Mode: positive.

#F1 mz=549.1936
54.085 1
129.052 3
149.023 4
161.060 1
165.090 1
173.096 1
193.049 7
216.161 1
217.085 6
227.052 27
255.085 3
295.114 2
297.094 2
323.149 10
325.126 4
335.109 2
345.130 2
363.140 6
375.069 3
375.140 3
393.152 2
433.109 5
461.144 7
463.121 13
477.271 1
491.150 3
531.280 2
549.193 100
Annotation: Likely formula C25H34O12 ([M+Na]+, ion C25H34NaO12+). Confidence 0.94. Retention 763 s.
Peak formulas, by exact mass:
- 129.052 C4H10NaO3+
- 149.023 C8H5O3+
- 161.060 C10H9O2+
- 165.090 C10H13O2+
- 173.096 C12H13O+
- 193.049 C10H9O4+
- 217.085 C13H13O3+
- 227.052 C8H12NaO6+
- 295.114 C13H20NaO6+
- 297.094 C12H18NaO7+
- 323.149 C17H23O6+
- 325.126 C14H22NaO7+
- 335.109 C15H20NaO7+
- 345.130 C17H22NaO6+
- 363.140 C17H24NaO7+
- 375.069 C16H16NaO9+
- 375.140 C18H24NaO7+
- 393.152 C18H26NaO8+
- 433.109 C19H22NaO10+
- 461.144 C23H25O10+ (loss of C2H9NaO2)
- 549.193 C25H34NaO12+ precursor

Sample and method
Source given for the study: environmental samples
Mass spectrometer: Q Exactive
Preparation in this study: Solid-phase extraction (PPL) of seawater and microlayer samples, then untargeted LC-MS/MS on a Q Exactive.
Material: dissolved organic matter
Setting: seaspray mesocosm
Extract: solid-phase extraction (PPL)
Project: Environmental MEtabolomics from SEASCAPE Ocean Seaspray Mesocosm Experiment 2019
